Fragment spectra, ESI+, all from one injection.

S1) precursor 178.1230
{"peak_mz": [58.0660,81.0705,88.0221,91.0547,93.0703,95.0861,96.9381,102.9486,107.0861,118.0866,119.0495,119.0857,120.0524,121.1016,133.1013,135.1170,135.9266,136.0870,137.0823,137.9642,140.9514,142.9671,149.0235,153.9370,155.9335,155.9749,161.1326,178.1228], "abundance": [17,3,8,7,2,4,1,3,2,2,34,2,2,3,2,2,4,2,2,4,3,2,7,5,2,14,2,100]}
The ion is C11H16NO+. Estimated probability 1.00. RT 8.4 min.
Peak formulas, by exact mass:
- 58.0660: C3H8N+
- 81.0705: C6H9+
- 91.0547: C7H7+
- 93.0703: C7H9+
- 95.0861: C7H11+
- 107.0861: C8H11+
- 119.0495: C8H7O+
- 119.0857: C9H11+
- 121.1016: C9H13+
- 133.1013: C10H13+
- 135.1170: C10H15+
- 178.1228: C11H16NO+ precursor
Chance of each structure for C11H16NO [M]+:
- trimethyl(phenacyl)azanium, C[N+](C)(C)CC(=O)c1ccccc1: 23%
- (3-formylphenyl)methyl-trimethylazanium, C[N+](C)(C)Cc1cccc(C=O)c1: 18%
- (2-formylphenyl)methyl-trimethylazanium, C[N+](C)(C)Cc1ccccc1C=O: 17%
- (4-formylphenyl)methyl-trimethylazanium, C[N+](C)(C)Cc1ccc(C=O)cc1: 4%
- something else: 38%

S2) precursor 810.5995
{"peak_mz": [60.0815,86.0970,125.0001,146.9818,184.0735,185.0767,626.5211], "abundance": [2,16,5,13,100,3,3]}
Likely formula C46H84NO8P ([M+H]+, ion C46H85NO8P+). Likely class: Glycerophospholipids. Estimated probability 0.94. RT 6.2 min.
Peak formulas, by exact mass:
- 86.0970: C5H12N+
- 125.0001: C2H6O4P+
- 184.0735: C5H15NO4P+

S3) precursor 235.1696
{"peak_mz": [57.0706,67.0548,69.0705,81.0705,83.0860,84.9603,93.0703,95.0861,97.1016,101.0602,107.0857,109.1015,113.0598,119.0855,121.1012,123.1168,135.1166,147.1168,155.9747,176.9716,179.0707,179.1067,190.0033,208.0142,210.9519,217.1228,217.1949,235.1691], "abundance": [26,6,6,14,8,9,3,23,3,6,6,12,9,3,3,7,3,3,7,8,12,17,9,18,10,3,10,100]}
The ion is C15H23O2+. Estimated probability 0.99. RT 5.9 min.
Peak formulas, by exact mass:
- 57.0706: C4H9+
- 67.0548: C5H7+
- 69.0705: C5H9+
- 81.0705: C6H9+
- 83.0860: C6H11+
- 93.0703: C7H9+
- 95.0861: C7H11+
- 97.1016: C7H13+
- 101.0602: C5H9O2+
- 107.0857: C8H11+
- 109.1015: C8H13+
- 113.0598: C6H9O2+
- 119.0855: C9H11+
- 121.1012: C9H13+
- 123.1168: C9H15+
- 135.1166: C10H15+
- 147.1168: C11H15+
- 179.1067: C11H15O2+
- 235.1691: C15H23O2+ precursor

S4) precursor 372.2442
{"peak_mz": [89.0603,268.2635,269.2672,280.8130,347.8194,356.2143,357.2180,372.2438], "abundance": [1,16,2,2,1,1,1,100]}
Not annotated. RT 6.0 min.

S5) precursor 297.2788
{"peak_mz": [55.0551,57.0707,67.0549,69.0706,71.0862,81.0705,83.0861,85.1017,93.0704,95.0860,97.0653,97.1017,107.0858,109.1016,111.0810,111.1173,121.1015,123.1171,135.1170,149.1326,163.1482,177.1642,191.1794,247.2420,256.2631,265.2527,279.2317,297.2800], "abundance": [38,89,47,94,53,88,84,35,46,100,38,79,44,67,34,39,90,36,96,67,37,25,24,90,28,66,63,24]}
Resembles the [M+H]+ spectrum of FA 18:1 (m/z 283.2632); the precursor differs by +CH2. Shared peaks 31, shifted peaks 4. Ion C19H37O2+, neutral C19H36O2. Suggests one more CH2 (methylated form or homolog). RT 6.8 min.
Peak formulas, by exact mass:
- 55.0551: C4H7+
- 57.0707: C4H9+
- 67.0549: C5H7+
- 69.0706: C5H9+
- 71.0862: C5H11+
- 81.0705: C6H9+
- 83.0861: C6H11+
- 85.1017: C6H13+
- 93.0704: C7H9+
- 95.0860: C7H11+
- 97.0653: C6H9O+
- 97.1017: C7H13+
- 107.0858: C8H11+
- 109.1016: C8H13+
- 111.0810: C7H11O+
- 111.1173: C8H15+
- 121.1015: C9H13+
- 123.1171: C9H15+
- 135.1170: C10H15+
- 149.1326: C11H17+
- 163.1482: C12H19+
- 247.2420: C18H31+
- 265.2527: C18H33O+
- 297.2800: C19H37O2+ precursor

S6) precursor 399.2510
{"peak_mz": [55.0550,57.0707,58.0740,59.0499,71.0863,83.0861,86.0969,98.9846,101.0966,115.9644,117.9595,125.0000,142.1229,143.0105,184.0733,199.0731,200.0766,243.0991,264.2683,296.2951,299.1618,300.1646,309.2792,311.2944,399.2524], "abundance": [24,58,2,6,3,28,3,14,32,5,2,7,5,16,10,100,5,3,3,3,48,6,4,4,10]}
C18H39O7P, seen as [M+H]+; assigned to Tri(butoxyethyl)phosphate, CCCCOCCOP(=O)(OCCOCCCC)OCCOCCCC. Likely class: Organic phosphoric acids and derivatives. Estimated probability 0.95. RT 7.0 min.
Peak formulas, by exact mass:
- 55.0550: C4H7+
- 57.0707: C4H9+
- 59.0499: C3H7O+
- 83.0861: C6H11+
- 98.9846: H4O4P+
- 101.0966: C6H13O+
- 125.0000: C2H6O4P+
- 143.0105: C2H8O5P+
- 199.0731: C6H16O5P+
- 299.1618: C12H28O6P+
- 399.2524: C18H40O7P+ precursor
Chance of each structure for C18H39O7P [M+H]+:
- Tri(butoxyethyl)phosphate, CCCCOCCOP(=O)(OCCOCCCC)OCCOCCCC: 95%
- something else: 5%

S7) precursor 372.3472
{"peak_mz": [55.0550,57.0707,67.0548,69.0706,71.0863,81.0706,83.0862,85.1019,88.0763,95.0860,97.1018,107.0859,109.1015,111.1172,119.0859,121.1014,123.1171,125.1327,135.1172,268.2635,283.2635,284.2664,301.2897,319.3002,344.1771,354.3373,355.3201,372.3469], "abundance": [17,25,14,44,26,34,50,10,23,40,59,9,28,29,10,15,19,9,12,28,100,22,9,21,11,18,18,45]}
The ion is C22H46NO3+. Estimated probability 1.00. RT 7.1 min.
Peak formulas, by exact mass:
- 55.0550: C4H7+
- 57.0707: C4H9+
- 67.0548: C5H7+
- 69.0706: C5H9+
- 71.0863: C5H11+
- 81.0706: C6H9+
- 83.0862: C6H11+
- 85.1019: C6H13+
- 95.0860: C7H11+
- 97.1018: C7H13+
- 107.0859: C8H11+
- 109.1015: C8H13+
- 111.1172: C8H15+
- 119.0859: C9H11+
- 121.1014: C9H13+
- 123.1171: C9H15+
- 125.1327: C9H17+
- 135.1172: C10H15+
- 268.2635: C17H34NO+
- 283.2635: C18H35O2+
- 301.2897: C22H37+
- 319.3002: C22H39O+
- 354.3373: C22H44NO2+
- 372.3469: C22H46NO3+ precursor

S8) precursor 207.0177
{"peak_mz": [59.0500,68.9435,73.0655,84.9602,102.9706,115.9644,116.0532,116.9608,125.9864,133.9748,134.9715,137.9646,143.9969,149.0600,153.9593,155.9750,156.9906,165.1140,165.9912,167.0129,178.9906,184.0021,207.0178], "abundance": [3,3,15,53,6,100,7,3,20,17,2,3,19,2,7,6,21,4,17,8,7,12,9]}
Unknown. RT 6.3 min.

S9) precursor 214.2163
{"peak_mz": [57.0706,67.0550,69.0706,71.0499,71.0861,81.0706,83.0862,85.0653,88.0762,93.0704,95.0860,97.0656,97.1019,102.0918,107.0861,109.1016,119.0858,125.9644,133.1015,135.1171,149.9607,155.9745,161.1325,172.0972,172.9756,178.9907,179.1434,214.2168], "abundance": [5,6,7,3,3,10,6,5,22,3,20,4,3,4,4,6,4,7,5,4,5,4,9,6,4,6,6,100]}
The ion is C13H28NO+. Estimated probability 0.99. RT 6.9 min.
Peak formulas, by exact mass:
- 57.0706: C4H9+
- 67.0550: C5H7+
- 69.0706: C5H9+
- 71.0499: C4H7O+
- 71.0861: C5H11+
- 81.0706: C6H9+
- 83.0862: C6H11+
- 85.0653: C5H9O+
- 88.0762: C4H10NO+
- 93.0704: C7H9+
- 95.0860: C7H11+
- 97.0656: C6H9O+
- 97.1019: C7H13+
- 102.0918: C5H12NO+
- 107.0861: C8H11+
- 109.1016: C8H13+
- 214.2168: C13H28NO+ precursor

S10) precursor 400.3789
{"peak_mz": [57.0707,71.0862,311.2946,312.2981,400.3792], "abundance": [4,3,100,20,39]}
The ion is C24H50NO3+. Estimated probability 0.98. RT 7.2 min.
Peak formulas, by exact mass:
- 311.2946: C20H39O2+
- 400.3792: C24H50NO3+ precursor
Chance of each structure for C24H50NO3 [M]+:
- 2-hydroxyethyl-dimethyl-(2-octadecanoyloxyethyl)azanium, CCCCCCCCCCCCCCCCCC(=O)OCC[N+](C)(C)CCO: 42%
- something else: 58%

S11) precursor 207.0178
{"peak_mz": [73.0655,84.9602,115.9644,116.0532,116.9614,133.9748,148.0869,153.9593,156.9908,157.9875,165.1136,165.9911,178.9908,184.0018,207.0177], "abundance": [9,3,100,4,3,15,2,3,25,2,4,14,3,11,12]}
No annotation. RT 8.3 min.

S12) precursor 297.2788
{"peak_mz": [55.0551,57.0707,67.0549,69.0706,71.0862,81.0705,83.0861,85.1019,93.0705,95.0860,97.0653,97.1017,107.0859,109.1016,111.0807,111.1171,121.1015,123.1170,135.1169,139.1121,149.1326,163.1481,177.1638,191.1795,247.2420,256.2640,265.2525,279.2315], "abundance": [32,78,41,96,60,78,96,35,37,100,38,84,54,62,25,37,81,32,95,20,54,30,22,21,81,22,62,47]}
The ion is C19H37O2+. Likely class: Fatty Acyls. May be an in-source fragment. Estimated probability 1.00. RT 6.3 min.
Peak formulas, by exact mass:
- 55.0551: C4H7+
- 57.0707: C4H9+
- 67.0549: C5H7+
- 69.0706: C5H9+
- 71.0862: C5H11+
- 81.0705: C6H9+
- 83.0861: C6H11+
- 85.1019: C6H13+
- 93.0705: C7H9+
- 95.0860: C7H11+
- 97.0653: C6H9O+
- 97.1017: C7H13+
- 107.0859: C8H11+
- 109.1016: C8H13+
- 111.0807: C7H11O+
- 111.1171: C8H15+
- 121.1015: C9H13+
- 123.1170: C9H15+
- 135.1169: C10H15+
- 139.1121: C9H15O+
- 149.1326: C11H17+
- 163.1481: C12H19+
- 247.2420: C18H31+
- 265.2525: C18H33O+

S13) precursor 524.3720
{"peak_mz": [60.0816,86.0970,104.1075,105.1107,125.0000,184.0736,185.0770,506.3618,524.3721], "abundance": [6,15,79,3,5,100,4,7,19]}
LPC 18:0, C26H54NO7P, [M+H]+; lysophosphatidylcholine by its class-specific fragments. RT 7.2 min.
Peak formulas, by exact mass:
- 60.0816: C3H10N+
- 86.0970: C5H12N+
- 104.1075: C5H14NO+
- 125.0000: C2H6O4P+
- 184.0736: C5H15NO4P+
- 506.3618: C26H53NO6P+
- 524.3721: C26H55NO7P+ precursor

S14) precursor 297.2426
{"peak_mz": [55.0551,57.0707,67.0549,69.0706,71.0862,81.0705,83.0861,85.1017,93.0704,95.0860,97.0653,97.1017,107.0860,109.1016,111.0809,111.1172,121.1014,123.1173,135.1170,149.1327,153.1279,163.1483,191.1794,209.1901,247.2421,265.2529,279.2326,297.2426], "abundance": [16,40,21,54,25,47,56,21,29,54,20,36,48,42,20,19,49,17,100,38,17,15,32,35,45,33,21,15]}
The ion is C18H33O3+. Estimated probability 0.98. RT 6.1 min.
Peak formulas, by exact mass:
- 55.0551: C4H7+
- 57.0707: C4H9+
- 67.0549: C5H7+
- 69.0706: C5H9+
- 71.0862: C5H11+
- 81.0705: C6H9+
- 83.0861: C6H11+
- 85.1017: C6H13+
- 93.0704: C7H9+
- 95.0860: C7H11+
- 97.0653: C6H9O+
- 97.1017: C7H13+
- 107.0860: C8H11+
- 109.1016: C8H13+
- 111.0809: C7H11O+
- 111.1172: C8H15+
- 121.1014: C9H13+
- 123.1173: C9H15+
- 135.1170: C10H15+
- 149.1327: C11H17+
- 153.1279: C10H17O+
- 163.1483: C12H19+
- 191.1794: C14H23+
- 209.1901: C14H25O+
- 279.2326: C18H31O2+
- 297.2426: C18H33O3+ precursor

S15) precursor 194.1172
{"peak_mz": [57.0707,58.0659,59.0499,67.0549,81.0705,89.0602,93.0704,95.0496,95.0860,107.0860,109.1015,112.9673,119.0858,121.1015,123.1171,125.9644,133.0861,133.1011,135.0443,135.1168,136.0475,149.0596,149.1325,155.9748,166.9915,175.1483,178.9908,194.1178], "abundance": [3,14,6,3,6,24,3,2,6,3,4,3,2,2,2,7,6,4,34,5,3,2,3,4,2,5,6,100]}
The ion is C11H16NO2+. Estimated probability 0.97. RT 8.4 min.
Peak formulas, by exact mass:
- 57.0707: C4H9+
- 58.0659: C3H8N+
- 59.0499: C3H7O+
- 67.0549: C5H7+
- 81.0705: C6H9+
- 93.0704: C7H9+
- 95.0496: C6H7O+
- 95.0860: C7H11+
- 107.0860: C8H11+
- 109.1015: C8H13+
- 119.0858: C9H11+
- 121.1015: C9H13+
- 123.1171: C9H15+
- 133.1011: C10H13+
- 135.0443: C8H7O2+
- 135.1168: C10H15+
- 149.0596: C9H9O2+
- 194.1178: C11H16NO2+ precursor

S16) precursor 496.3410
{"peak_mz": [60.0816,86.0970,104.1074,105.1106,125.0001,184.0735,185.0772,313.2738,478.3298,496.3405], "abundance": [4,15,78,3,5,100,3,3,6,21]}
Lipid: LPC 16:0 (C24H50NO7P, [M+H]+). RT 6.5 min.
Peak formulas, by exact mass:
- 60.0816: C3H10N+
- 86.0970: C5H12N+
- 104.1074: C5H14NO+
- 125.0001: C2H6O4P+
- 184.0735: C5H15NO4P+
- 478.3298: C24H49NO6P+
- 496.3405: C24H51NO7P+ precursor

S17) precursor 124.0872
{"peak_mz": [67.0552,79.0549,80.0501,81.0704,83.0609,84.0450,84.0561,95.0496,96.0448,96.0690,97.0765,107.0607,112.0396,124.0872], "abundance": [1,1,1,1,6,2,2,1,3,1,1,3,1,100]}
The ion is C6H10N3+. Likely class: Diazines. Estimated probability 1.00. RT 6.3 min.
Peak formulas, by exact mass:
- 67.0552: C5H7+
- 80.0501: C5H6N+
- 83.0609: C4H7N2+
- 84.0561: C3H6N3+
- 97.0765: C5H9N2+
- 107.0607: C6H7N2+
- 124.0872: C6H10N3+ precursor

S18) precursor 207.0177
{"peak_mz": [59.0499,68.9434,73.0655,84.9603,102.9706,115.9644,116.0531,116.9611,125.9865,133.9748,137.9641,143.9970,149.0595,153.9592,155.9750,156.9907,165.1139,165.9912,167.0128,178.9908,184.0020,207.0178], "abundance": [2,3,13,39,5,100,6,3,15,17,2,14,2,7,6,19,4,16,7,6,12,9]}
Unknown. RT 6.6 min.

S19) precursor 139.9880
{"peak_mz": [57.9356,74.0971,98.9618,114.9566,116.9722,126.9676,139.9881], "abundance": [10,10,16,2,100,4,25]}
Unassigned. RT 6.9 min.

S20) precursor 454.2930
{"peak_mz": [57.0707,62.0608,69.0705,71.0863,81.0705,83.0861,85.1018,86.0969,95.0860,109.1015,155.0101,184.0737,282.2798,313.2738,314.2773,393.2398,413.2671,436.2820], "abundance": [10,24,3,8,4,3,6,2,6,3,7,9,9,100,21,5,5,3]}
The ion is C21H45NO7P+. Likely class: Glycerophospholipids. Estimated probability 1.00. RT 6.5 min.
Peak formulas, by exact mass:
- 57.0707: C4H9+
- 62.0608: C2H8NO+
- 71.0863: C5H11+
- 81.0705: C6H9+
- 85.1018: C6H13+
- 95.0860: C7H11+
- 155.0101: C3H8O5P+
- 184.0737: C5H15NO4P+
- 282.2798: C18H36NO+
- 313.2738: C19H37O3+
- 393.2398: C19H38O6P+
- 413.2671: C19H42O7P+

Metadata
Instrument: Q Exactive
Study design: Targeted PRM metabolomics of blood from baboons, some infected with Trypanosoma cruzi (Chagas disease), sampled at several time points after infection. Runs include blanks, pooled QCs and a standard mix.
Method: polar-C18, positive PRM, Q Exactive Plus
Run type: blank
Project: Massive UTEP BB Pos PRM 04192019
Repository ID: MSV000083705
